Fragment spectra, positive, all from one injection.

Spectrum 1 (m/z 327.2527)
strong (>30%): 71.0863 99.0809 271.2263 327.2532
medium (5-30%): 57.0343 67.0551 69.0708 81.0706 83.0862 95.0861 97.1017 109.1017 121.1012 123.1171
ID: Composition C19H35O4+; not identified further. Energy setting: 27.5.
Peak assignments: m/z 57.0343 C3H5O+; m/z 67.0551 C5H7+; m/z 69.0708 C5H9+; m/z 71.0863 C5H11+; m/z 81.0706 C6H9+; m/z 83.0862 C6H11+; m/z 95.0861 C7H11+; m/z 97.1017 C7H13+; m/z 99.0809 C6H11O+; m/z 109.1017 C8H13+; m/z 121.1012 C9H13+; m/z 123.1171 C9H15+; m/z 271.2263 C16H31O3+ (loss of C3H4O); m/z 327.2532 C19H35O4+ (precursor)

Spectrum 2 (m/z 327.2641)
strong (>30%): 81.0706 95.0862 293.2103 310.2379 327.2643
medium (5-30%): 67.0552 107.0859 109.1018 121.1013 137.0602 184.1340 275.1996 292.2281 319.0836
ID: Composition C18H35N2O3+; not identified further. Energy setting: 27.5.
Peak assignments: m/z 67.0552 C5H7+; m/z 81.0706 C6H9+; m/z 95.0862 C7H11+; m/z 107.0859 C8H11+; m/z 109.1018 C8H13+; m/z 121.1013 C9H13+; m/z 137.0602 C8H9O2+; m/z 184.1340 C10H18NO2+; m/z 292.2281 C18H30NO2+ (loss of H2O + NH3); m/z 310.2379 C18H32NO3+ (loss of NH3); m/z 327.2643 C18H35N2O3+ (precursor)

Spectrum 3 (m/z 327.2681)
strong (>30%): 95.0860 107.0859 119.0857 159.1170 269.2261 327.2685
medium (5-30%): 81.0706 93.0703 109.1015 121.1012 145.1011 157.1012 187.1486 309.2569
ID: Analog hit: 2-Androstenone | CC12CCC3C(CCC4CC=CCC43C)C1CCC2=O | [M+H]+ | delta +54.0470 | +C4H6. So [M+H]+ of C23H34O. The scaffold is a hypothesis. Energy setting: 27.5.
Peak assignments: m/z 81.0706 C6H9+; m/z 93.0703 C7H9+; m/z 95.0860 C7H11+; m/z 107.0859 C8H11+; m/z 109.1015 C8H13+; m/z 119.0857 C9H11+; m/z 121.1012 C9H13+; m/z 145.1011 C11H13+; m/z 157.1012 C12H13+; m/z 159.1170 C12H15+; m/z 187.1486 C14H19+; m/z 269.2261 C20H29+ (loss of C3H6O); m/z 309.2569 C23H33+ (loss of H2O); m/z 327.2685 C23H35O+ (precursor)

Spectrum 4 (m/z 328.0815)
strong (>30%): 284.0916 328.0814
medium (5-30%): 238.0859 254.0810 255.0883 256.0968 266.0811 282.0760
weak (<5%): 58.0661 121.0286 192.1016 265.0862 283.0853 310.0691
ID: Composition C17H14NO6+; not identified further. Energy setting: 27.5.
Peak assignments: m/z 238.0859 C15H12NO2+ (loss of C2H2O4); m/z 254.0810 C15H12NO3+ (loss of C2H2O3); m/z 255.0883 C15H13NO3+•; m/z 256.0968 C15H14NO3+ (loss of C2O3); m/z 266.0811 C16H12NO3+ (loss of CH2O3); m/z 282.0760 C16H12NO4+ (loss of CH2O2); m/z 284.0916 C16H14NO4+ (loss of CO2); m/z 328.0814 C17H14NO6+ (precursor)

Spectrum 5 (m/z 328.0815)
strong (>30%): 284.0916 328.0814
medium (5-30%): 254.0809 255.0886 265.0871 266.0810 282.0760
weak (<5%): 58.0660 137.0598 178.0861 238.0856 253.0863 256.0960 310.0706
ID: Composition C17H14NO6+; not identified further. Energy setting: 27.5.
Peak assignments: m/z 238.0856 C15H12NO2+ (loss of C2H2O4); m/z 253.0863 C16H13O3+ (loss of CHNO3); m/z 254.0809 C15H12NO3+ (loss of C2H2O3); m/z 255.0886 C15H13NO3+•; m/z 256.0960 C15H14NO3+ (loss of C2O3); m/z 266.0810 C16H12NO3+ (loss of CH2O3); m/z 282.0760 C16H12NO4+ (loss of CH2O2); m/z 284.0916 C16H14NO4+ (loss of CO2); m/z 310.0706 C17H12NO5+ (loss of H2O); m/z 328.0814 C17H14NO6+ (precursor)

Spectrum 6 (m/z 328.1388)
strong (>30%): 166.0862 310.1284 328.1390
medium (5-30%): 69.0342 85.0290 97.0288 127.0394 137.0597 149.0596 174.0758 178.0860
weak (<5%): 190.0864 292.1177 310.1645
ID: Likely formula C15H21NO7 ([M+H]+, ion C15H22NO7+). Energy setting: 27.5.
Peak assignments: m/z 69.0342 C4H5O+; m/z 85.0290 C4H5O2+; m/z 97.0288 C5H5O2+; m/z 127.0394 C6H7O3+; m/z 137.0597 C8H9O2+; m/z 149.0596 C9H9O2+; m/z 166.0862 C9H12NO2+; m/z 174.0758 C7H12NO4+; m/z 178.0860 C10H12NO2+; m/z 292.1177 C15H18NO5+ (loss of 2 H2O); m/z 310.1284 C15H20NO6+ (loss of H2O); m/z 328.1390 C15H22NO7+ (precursor)
Chance of each structure for C15H21NO7 [M+H]+: Oc1cc2c(cc1O)CN(CC1(O)OCC(O)C(O)C1O)CC2 (in silico) 0.11; OCC1OC(Oc2cc(O)cc3c2CNCC3)C(O)C(O)C1O 0.09; OCC1OC(N2CCc3cc(O)c(O)cc3C2)C(O)C(O)C1O (in silico) 0.03; not listed 0.77

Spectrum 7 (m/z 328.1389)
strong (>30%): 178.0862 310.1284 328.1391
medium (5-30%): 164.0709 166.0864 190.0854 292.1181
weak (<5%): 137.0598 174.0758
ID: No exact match. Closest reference: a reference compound, CN(CC(O)c1ccc(O)c(O)c1)CC(O)C(O)C(O)C(O)C(=O)O ([M+H]+ 362.1446), shifted by -34.0055 (-H2O2). Formula C15H21NO7, [M+H]+. The link is tentative. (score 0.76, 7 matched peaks). Energy setting: 27.5.
Peak assignments: m/z 137.0598 C8H9O2+; m/z 166.0864 C9H12NO2+; m/z 174.0758 C7H12NO4+; m/z 178.0862 C10H12NO2+; m/z 292.1181 C15H18NO5+ (loss of 2 H2O); m/z 310.1284 C15H20NO6+ (loss of H2O); m/z 328.1391 C15H22NO7+ (precursor)

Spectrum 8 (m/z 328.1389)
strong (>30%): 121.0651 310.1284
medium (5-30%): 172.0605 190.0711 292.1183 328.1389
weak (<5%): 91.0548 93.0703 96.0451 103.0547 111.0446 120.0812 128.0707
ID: Likely formula C15H21NO7 ([M+H]+, ion C15H22NO7+). Energy setting: 27.5.
Peak assignments: m/z 111.0446 C6H7O2+; m/z 121.0651 C8H9O+; m/z 172.0605 C7H10NO4+; m/z 190.0711 C7H12NO5+; m/z 292.1183 C15H18NO5+ (loss of 2 H2O); m/z 310.1284 C15H20NO6+ (loss of H2O); m/z 328.1389 C15H22NO7+ (precursor)

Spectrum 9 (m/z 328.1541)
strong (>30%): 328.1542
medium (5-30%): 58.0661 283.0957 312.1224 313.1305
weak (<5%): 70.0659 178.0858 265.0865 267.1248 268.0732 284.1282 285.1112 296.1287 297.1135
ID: Composition C19H22NO4+; not identified further. Energy setting: 27.5.
Peak assignments: m/z 58.0661 C3H8N+; m/z 70.0659 C4H8N+; m/z 178.0858 C10H12NO2+; m/z 265.0865 C17H13O3+ (loss of C2H9NO); m/z 283.0957 C17H15O4+ (loss of C2H7N); m/z 284.1282 C17H18NO3+ (loss of C2H4O); m/z 285.1112 C17H17O4+ (loss of C2H5N); m/z 296.1287 C18H18NO3+ (loss of CH4O); m/z 297.1135 C18H17O4+ (loss of CH5N); m/z 312.1224 C18H18NO4+ (loss of CH4); m/z 313.1305 C18H19NO4+•; m/z 328.1542 C19H22NO4+ (precursor)

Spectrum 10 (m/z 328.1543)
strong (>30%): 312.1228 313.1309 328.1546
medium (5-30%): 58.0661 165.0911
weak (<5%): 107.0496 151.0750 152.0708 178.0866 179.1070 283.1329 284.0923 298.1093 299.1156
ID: Composition C19H22NO4+; not identified further. Energy setting: 27.5.
Peak assignments: m/z 58.0661 C3H8N+; m/z 107.0496 C7H7O+; m/z 151.0750 C9H11O2+; m/z 152.0708 C8H10NO2+; m/z 165.0911 C10H13O2+; m/z 178.0866 C10H12NO2+; m/z 179.1070 C11H15O2+; m/z 283.1329 C18H19O3+ (loss of CH3NO); m/z 284.0923 C16H14NO4+ (loss of C3H8); m/z 312.1228 C18H18NO4+ (loss of CH4); m/z 313.1309 C18H19NO4+•; m/z 328.1546 C19H22NO4+ (precursor)
Chance of each structure for C19H21NO4 [M+H]+: COc1cc2c(cc1OC)C1CC(=O)C3=C(CCCC3=O)N1CC2 0.07; COc1ccc(C2=NCCc3cc(OC)c(OC)cc32)cc1OC 0.07; COc1cc2c(cc1OC)C1CCc3cc(O)c(O)cc3N1CC2 (in silico) 0.06; not listed 0.80

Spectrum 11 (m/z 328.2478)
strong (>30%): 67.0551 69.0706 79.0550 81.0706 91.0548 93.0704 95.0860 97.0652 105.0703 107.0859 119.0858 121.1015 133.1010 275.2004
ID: Likely formula C18H30O4 ([M+NH4]+, ion C18H34NO4+). Energy setting: 27.5.
Peak assignments: m/z 67.0551 C5H7+; m/z 69.0706 C5H9+; m/z 79.0550 C6H7+; m/z 81.0706 C6H9+; m/z 91.0548 C7H7+; m/z 93.0704 C7H9+; m/z 95.0860 C7H11+; m/z 97.0652 C6H9O+; m/z 105.0703 C8H9+; m/z 107.0859 C8H11+; m/z 119.0858 C9H11+; m/z 121.1015 C9H13+; m/z 133.1010 C10H13+; m/z 275.2004 C18H27O2+ (loss of 2 H2O + NH3)

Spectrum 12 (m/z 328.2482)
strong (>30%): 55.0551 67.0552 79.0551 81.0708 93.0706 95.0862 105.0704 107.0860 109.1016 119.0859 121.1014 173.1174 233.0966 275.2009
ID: Likely formula C18H30O4 ([M+NH4]+, ion C18H34NO4+). Energy setting: 27.5.
Peak assignments: m/z 55.0551 C4H7+; m/z 67.0552 C5H7+; m/z 79.0551 C6H7+; m/z 81.0708 C6H9+; m/z 93.0706 C7H9+; m/z 95.0862 C7H11+; m/z 105.0704 C8H9+; m/z 107.0860 C8H11+; m/z 109.1016 C8H13+; m/z 119.0859 C9H11+; m/z 121.1014 C9H13+; m/z 173.1174 C9H17O3+; m/z 275.2009 C18H27O2+ (loss of 2 H2O + NH3)

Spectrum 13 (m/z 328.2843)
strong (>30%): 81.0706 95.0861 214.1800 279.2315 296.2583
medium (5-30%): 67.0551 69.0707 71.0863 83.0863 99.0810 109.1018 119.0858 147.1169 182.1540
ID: Composition C19H38NO3+; not identified further. Energy setting: 27.5.
Peak assignments: m/z 67.0551 C5H7+; m/z 69.0707 C5H9+; m/z 71.0863 C5H11+; m/z 81.0706 C6H9+; m/z 83.0863 C6H11+; m/z 95.0861 C7H11+; m/z 99.0810 C6H11O+; m/z 109.1018 C8H13+; m/z 119.0858 C9H11+; m/z 147.1169 C11H15+; m/z 182.1540 C11H20NO+; m/z 214.1800 C12H24NO2+; m/z 279.2315 C18H31O2+ (loss of CH7NO); m/z 296.2583 C18H34NO2+ (loss of CH4O)

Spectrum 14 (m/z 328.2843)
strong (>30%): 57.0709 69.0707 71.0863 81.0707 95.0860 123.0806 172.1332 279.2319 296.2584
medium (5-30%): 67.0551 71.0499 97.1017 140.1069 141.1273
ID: Composition C19H38NO3+; not identified further. Energy setting: 27.5.
Peak assignments: m/z 57.0709 C4H9+; m/z 67.0551 C5H7+; m/z 69.0707 C5H9+; m/z 71.0499 C4H7O+; m/z 71.0863 C5H11+; m/z 81.0707 C6H9+; m/z 95.0860 C7H11+; m/z 97.1017 C7H13+; m/z 123.0806 C8H11O+; m/z 140.1069 C8H14NO+; m/z 141.1273 C9H17O+; m/z 172.1332 C9H18NO2+; m/z 279.2319 C18H31O2+ (loss of CH7NO); m/z 296.2584 C18H34NO2+ (loss of CH4O)

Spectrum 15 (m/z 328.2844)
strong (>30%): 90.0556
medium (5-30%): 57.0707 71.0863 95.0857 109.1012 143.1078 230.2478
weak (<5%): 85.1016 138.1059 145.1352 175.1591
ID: [M+H]+ of C19H37NO3. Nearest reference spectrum Ala-C16:0, CCCCCCCCCCCCCCCC(=O)NC(C)C(=O)O; the fit is partial, so an isomer is as likely. Branching and double-bond position are not determined by this spectrum. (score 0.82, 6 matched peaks). Energy setting: 27.5.
Peak assignments: m/z 57.0707 C4H9+; m/z 71.0863 C5H11+; m/z 85.1016 C6H13+; m/z 90.0556 C3H8NO2+; m/z 95.0857 C7H11+; m/z 109.1012 C8H13+

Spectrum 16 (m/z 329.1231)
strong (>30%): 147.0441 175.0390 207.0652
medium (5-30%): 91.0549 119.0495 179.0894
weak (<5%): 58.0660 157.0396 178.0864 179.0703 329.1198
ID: Level 4: C15H20O8 | [M+H]+. Energy setting: 27.5.
Peak assignments: m/z 91.0549 C7H7+; m/z 119.0495 C8H7O+; m/z 147.0441 C9H7O2+; m/z 175.0390 C10H7O3+; m/z 207.0652 C11H11O4+; m/z 329.1198 C15H21O8+ (precursor)

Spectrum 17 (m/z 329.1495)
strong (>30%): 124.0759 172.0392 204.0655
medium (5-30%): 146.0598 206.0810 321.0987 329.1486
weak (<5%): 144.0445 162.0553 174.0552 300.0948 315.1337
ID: Likely formula C18H20N2O4 ([M+H]+, ion C18H21N2O4+). Energy setting: 27.5.
Peak assignments: m/z 124.0759 C7H10NO+; m/z 146.0598 C9H8NO+; m/z 172.0392 C10H6NO2+; m/z 174.0552 C10H8NO2+; m/z 204.0655 C11H10NO3+; m/z 206.0810 C11H12NO3+; m/z 315.1337 C17H19N2O4+ (loss of CH2); m/z 329.1486 C18H21N2O4+ (precursor)

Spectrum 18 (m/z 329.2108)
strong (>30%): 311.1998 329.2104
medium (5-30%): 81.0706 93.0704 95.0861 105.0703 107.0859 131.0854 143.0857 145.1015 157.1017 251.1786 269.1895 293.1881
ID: Composition C21H29O3+; not identified further. Energy setting: 27.5.
Peak assignments: m/z 81.0706 C6H9+; m/z 93.0704 C7H9+; m/z 95.0861 C7H11+; m/z 105.0703 C8H9+; m/z 107.0859 C8H11+; m/z 131.0854 C10H11+; m/z 143.0857 C11H11+; m/z 145.1015 C11H13+; m/z 157.1017 C12H13+; m/z 251.1786 C19H23+ (loss of C2H6O3); m/z 269.1895 C19H25O+ (loss of C2H4O2); m/z 311.1998 C21H27O2+ (loss of H2O); m/z 329.2104 C21H29O3+ (precursor)

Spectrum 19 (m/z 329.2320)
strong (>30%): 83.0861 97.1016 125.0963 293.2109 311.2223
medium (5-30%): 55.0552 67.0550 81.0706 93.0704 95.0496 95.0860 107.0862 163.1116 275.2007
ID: Composition C18H33O5+; not identified further. Likely class: Fatty Acyls. Energy setting: 27.5.
Peak assignments: m/z 55.0552 C4H7+; m/z 67.0550 C5H7+; m/z 81.0706 C6H9+; m/z 83.0861 C6H11+; m/z 93.0704 C7H9+; m/z 95.0496 C6H7O+; m/z 95.0860 C7H11+; m/z 97.1016 C7H13+; m/z 107.0862 C8H11+; m/z 125.0963 C8H13O+; m/z 163.1116 C11H15O+; m/z 275.2007 C18H27O2+ (loss of 3 H2O); m/z 293.2109 C18H29O3+ (loss of 2 H2O); m/z 311.2223 C18H31O4+ (loss of H2O)

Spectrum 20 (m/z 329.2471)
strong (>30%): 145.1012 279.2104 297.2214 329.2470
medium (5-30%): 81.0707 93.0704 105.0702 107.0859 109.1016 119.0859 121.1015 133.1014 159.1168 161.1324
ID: Composition C22H33O2+; not identified further. Likely class: Steroids and steroid derivatives. Energy setting: 27.5.
Peak assignments: m/z 81.0707 C6H9+; m/z 93.0704 C7H9+; m/z 105.0702 C8H9+; m/z 107.0859 C8H11+; m/z 109.1016 C8H13+; m/z 119.0859 C9H11+; m/z 121.1015 C9H13+; m/z 133.1014 C10H13+; m/z 145.1012 C11H13+; m/z 159.1168 C12H15+; m/z 161.1324 C12H17+; m/z 279.2104 C21H27+ (loss of CH6O2); m/z 297.2214 C21H29O+ (loss of CH4O); m/z 329.2470 C22H33O2+ (precursor)
Chance of each structure for C22H32O2 [M+H]+: COC1CCC2(C)C(=CCC3C4=CCC(C(C)=O)C4(C)CCC32)C1 0.10; not listed 0.90

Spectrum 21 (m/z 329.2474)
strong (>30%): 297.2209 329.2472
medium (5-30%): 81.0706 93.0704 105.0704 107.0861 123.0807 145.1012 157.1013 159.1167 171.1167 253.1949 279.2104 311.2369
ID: Composition C22H33O2+; not identified further. Energy setting: 27.5.
Peak assignments: m/z 81.0706 C6H9+; m/z 93.0704 C7H9+; m/z 105.0704 C8H9+; m/z 107.0861 C8H11+; m/z 123.0807 C8H11O+; m/z 145.1012 C11H13+; m/z 157.1013 C12H13+; m/z 159.1167 C12H15+; m/z 171.1167 C13H15+; m/z 253.1949 C19H25+ (loss of C3H8O2); m/z 279.2104 C21H27+ (loss of CH6O2); m/z 297.2209 C21H29O+ (loss of CH4O); m/z 311.2369 C22H31O+ (loss of H2O); m/z 329.2472 C22H33O2+ (precursor)

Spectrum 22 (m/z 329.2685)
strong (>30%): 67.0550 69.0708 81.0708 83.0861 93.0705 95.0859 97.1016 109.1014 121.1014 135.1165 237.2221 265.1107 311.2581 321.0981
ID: [M+H]+ of MG 16:1, C19H36O4. Energy setting: 27.5.
Peak assignments: m/z 67.0550 C5H7+; m/z 69.0708 C5H9+; m/z 81.0708 C6H9+; m/z 83.0861 C6H11+; m/z 93.0705 C7H9+; m/z 95.0859 C7H11+; m/z 97.1016 C7H13+; m/z 109.1014 C8H13+; m/z 121.1014 C9H13+; m/z 135.1165 C10H15+; m/z 237.2221 C16H29O+ (loss of C3H8O3); m/z 311.2581 C19H35O3+ (loss of H2O)

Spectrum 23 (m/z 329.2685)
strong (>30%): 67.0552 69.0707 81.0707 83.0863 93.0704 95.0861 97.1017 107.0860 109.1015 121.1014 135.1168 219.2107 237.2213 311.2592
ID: [M+H]+ of MG 16:1, C19H36O4. Energy setting: 27.5.
Peak assignments: m/z 67.0552 C5H7+; m/z 69.0707 C5H9+; m/z 81.0707 C6H9+; m/z 83.0863 C6H11+; m/z 93.0704 C7H9+; m/z 95.0861 C7H11+; m/z 97.1017 C7H13+; m/z 107.0860 C8H11+; m/z 109.1015 C8H13+; m/z 121.1014 C9H13+; m/z 135.1168 C10H15+; m/z 219.2107 C16H27+; m/z 237.2213 C16H29O+ (loss of C3H8O3); m/z 311.2592 C19H35O3+ (loss of H2O)

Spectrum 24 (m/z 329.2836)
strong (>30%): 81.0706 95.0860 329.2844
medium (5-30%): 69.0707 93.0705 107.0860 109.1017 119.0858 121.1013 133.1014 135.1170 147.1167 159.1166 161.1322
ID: Composition C23H37O+; not identified further. Energy setting: 27.5.
Peak assignments: m/z 69.0707 C5H9+; m/z 81.0706 C6H9+; m/z 93.0705 C7H9+; m/z 95.0860 C7H11+; m/z 107.0860 C8H11+; m/z 109.1017 C8H13+; m/z 119.0858 C9H11+; m/z 121.1013 C9H13+; m/z 133.1014 C10H13+; m/z 135.1170 C10H15+; m/z 147.1167 C11H15+; m/z 159.1166 C12H15+; m/z 161.1322 C12H17+; m/z 329.2844 C23H37O+ (precursor)

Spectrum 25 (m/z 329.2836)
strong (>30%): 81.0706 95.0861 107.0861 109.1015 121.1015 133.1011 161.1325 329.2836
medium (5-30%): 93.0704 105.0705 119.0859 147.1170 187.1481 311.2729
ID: Composition C23H37O+; not identified further. Energy setting: 27.5.
Peak assignments: m/z 81.0706 C6H9+; m/z 93.0704 C7H9+; m/z 95.0861 C7H11+; m/z 105.0705 C8H9+; m/z 107.0861 C8H11+; m/z 109.1015 C8H13+; m/z 119.0859 C9H11+; m/z 121.1015 C9H13+; m/z 133.1011 C10H13+; m/z 147.1170 C11H15+; m/z 161.1325 C12H17+; m/z 187.1481 C14H19+; m/z 311.2729 C23H35+ (loss of H2O); m/z 329.2836 C23H37O+ (precursor)

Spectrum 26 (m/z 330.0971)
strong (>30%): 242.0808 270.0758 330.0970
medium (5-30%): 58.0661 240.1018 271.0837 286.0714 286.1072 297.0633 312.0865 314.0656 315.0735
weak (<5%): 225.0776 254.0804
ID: Composition C17H16NO6+; not identified further. Energy setting: 27.5.
Peak assignments: m/z 58.0661 C3H8N+; m/z 225.0776 C14H11NO2+•; m/z 240.1018 C15H14NO2+ (loss of C2H2O4); m/z 242.0808 C14H12NO3+ (loss of C3H4O3); m/z 254.0804 C15H12NO3+ (loss of C2H4O3); m/z 270.0758 C15H12NO4+ (loss of C2H4O2); m/z 271.0837 C15H13NO4+•; m/z 286.0714 C15H12NO5+ (loss of C2H4O); m/z 286.1072 C16H16NO4+ (loss of CO2); m/z 297.0633 C16H11NO5+•; m/z 312.0865 C17H14NO5+ (loss of H2O); m/z 314.0656 C16H12NO6+ (loss of CH4); m/z 315.0735 C16H13NO6+•; m/z 330.0970 C17H16NO6+ (precursor)

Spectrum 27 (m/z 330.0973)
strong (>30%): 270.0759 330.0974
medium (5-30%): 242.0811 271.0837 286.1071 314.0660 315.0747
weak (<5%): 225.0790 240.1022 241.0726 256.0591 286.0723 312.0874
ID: Composition C17H16NO6+; not identified further. Energy setting: 27.5.
Peak assignments: m/z 240.1022 C15H14NO2+ (loss of C2H2O4); m/z 242.0811 C14H12NO3+ (loss of C3H4O3); m/z 270.0759 C15H12NO4+ (loss of C2H4O2); m/z 271.0837 C15H13NO4+•; m/z 286.0723 C15H12NO5+ (loss of C2H4O); m/z 286.1071 C16H16NO4+ (loss of CO2); m/z 312.0874 C17H14NO5+ (loss of H2O); m/z 314.0660 C16H12NO6+ (loss of CH4); m/z 315.0747 C16H13NO6+•; m/z 330.0974 C17H16NO6+ (precursor)

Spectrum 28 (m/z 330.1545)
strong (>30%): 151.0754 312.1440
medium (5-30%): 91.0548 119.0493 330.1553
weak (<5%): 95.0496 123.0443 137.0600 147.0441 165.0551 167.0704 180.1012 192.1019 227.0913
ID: Level 3: related to the [M+H]+ ion of a known compound, COc1cc(CCNCC(O)C(O)C(O)C(O)C(=O)O)ccc1O, with -O (-15.9949 Da). That gives C15H23NO7 ([M+H]+). Reads as one oxygen fewer (a deoxy form). Treat the relationship as a lead only. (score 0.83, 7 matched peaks). Energy setting: 27.5.
Peak assignments: m/z 91.0548 C7H7+; m/z 95.0496 C6H7O+; m/z 119.0493 C8H7O+; m/z 137.0600 C8H9O2+; m/z 151.0754 C9H11O2+; m/z 180.1012 C10H14NO2+; m/z 312.1440 C15H22NO6+ (loss of H2O); m/z 330.1553 C15H24NO7+ (precursor)

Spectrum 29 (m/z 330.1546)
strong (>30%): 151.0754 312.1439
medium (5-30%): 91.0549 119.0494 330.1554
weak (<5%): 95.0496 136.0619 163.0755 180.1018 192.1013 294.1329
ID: Likely formula C15H23NO7 ([M+H]+, ion C15H24NO7+). Energy setting: 27.5.
Peak assignments: m/z 91.0549 C7H7+; m/z 119.0494 C8H7O+; m/z 151.0754 C9H11O2+; m/z 180.1018 C10H14NO2+; m/z 192.1013 C11H14NO2+; m/z 312.1439 C15H22NO6+ (loss of H2O); m/z 330.1554 C15H24NO7+ (precursor)
Chance of each structure for C15H23NO7 [M+H]+: COc1cc(CCNC(C=O)C(O)C(O)C(O)CO)ccc1O (in silico) 0.12; COc1cc(CCNCC2(O)OCC(O)C(O)C2O)ccc1O (in silico) 0.07; not listed 0.81

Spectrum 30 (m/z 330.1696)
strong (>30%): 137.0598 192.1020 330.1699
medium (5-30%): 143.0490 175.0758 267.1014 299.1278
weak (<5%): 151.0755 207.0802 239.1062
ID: Neutral formula C19H23NO4 ([M+H]+); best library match Reticuline, SMILES COc1ccc(CC2c3cc(O)c(OC)cc3CCN2C)cc1O. Stereochemistry is not determined. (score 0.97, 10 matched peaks). Energy setting: 27.5.
Peak assignments: m/z 137.0598 C8H9O2+; m/z 143.0490 C10H7O+; m/z 151.0755 C9H11O2+; m/z 175.0758 C11H11O2+; m/z 192.1020 C11H14NO2+; m/z 239.1062 C16H15O2+ (loss of C3H9NO2); m/z 267.1014 C17H15O3+ (loss of C2H9NO); m/z 299.1278 C18H19O4+ (loss of CH5N); m/z 330.1699 C19H24NO4+ (precursor)

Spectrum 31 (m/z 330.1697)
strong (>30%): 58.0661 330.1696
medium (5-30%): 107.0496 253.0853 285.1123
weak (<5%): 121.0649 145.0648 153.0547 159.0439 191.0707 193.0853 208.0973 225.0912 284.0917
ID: Likely formula C19H24NO4 ([M]+, ion C19H24NO4+). Energy setting: 27.5.
Peak assignments: m/z 58.0661 C3H8N+; m/z 107.0496 C7H7O+; m/z 121.0649 C8H9O+; m/z 253.0853 C16H13O3+ (loss of C3H11NO); m/z 285.1123 C17H17O4+ (loss of C2H7N); m/z 330.1696 C19H24NO4+ (precursor)
Chance of each structure for C19H24NO4 [M]+: COc1c(O)cc2c(c1O)C(Cc1ccc(O)cc1)[N+](C)(C)CC2 (in silico) 0.07; COc1c(O)cc2c(c1O)CC[N+](C)(C)C2Cc1ccc(O)cc1 (in silico) 0.05; COc1cc2c(c(O)c1O)C(Cc1ccc(O)cc1)[N+](C)(C)CC2 (in silico) 0.04; not listed 0.84

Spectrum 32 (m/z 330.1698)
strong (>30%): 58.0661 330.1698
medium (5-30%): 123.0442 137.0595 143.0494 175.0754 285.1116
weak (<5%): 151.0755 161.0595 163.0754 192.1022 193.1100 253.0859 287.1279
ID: Likely formula C19H24NO4 ([M]+, ion C19H24NO4+). Likely class: Isoquinolines and derivatives. Energy setting: 27.5.
Peak assignments: m/z 58.0661 C3H8N+; m/z 123.0442 C7H7O2+; m/z 137.0595 C8H9O2+; m/z 143.0494 C10H7O+; m/z 151.0755 C9H11O2+; m/z 175.0754 C11H11O2+; m/z 285.1116 C17H17O4+ (loss of C2H7N); m/z 330.1698 C19H24NO4+ (precursor)
Chance of each structure for C19H24NO4 [M]+: COc1cc2c(cc1O)C(Cc1ccc(O)c(O)c1)[N+](C)(C)CC2 0.25; COc1cc2c(cc1O)CC[N+](C)(C)C2Cc1ccc(O)c(O)c1 (in silico) 0.09; not listed 0.66

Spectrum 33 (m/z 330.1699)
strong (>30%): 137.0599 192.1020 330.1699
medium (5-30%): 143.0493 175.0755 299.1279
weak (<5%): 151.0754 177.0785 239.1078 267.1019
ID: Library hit: Reticuline; C19H23NO4; [M+H]+; COc1ccc(CC2c3cc(O)c(OC)cc3CCN2C)cc1O. Energy setting: 27.5.
Peak assignments: m/z 137.0599 C8H9O2+; m/z 143.0493 C10H7O+; m/z 151.0754 C9H11O2+; m/z 175.0755 C11H11O2+; m/z 192.1020 C11H14NO2+; m/z 239.1078 C16H15O2+ (loss of C3H9NO2); m/z 267.1019 C17H15O3+ (loss of C2H9NO); m/z 299.1279 C18H19O4+ (loss of CH5N); m/z 330.1699 C19H24NO4+ (precursor)

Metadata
Species named by the depositors: Coptis chinensis
Instrument: Q Exactive
Study: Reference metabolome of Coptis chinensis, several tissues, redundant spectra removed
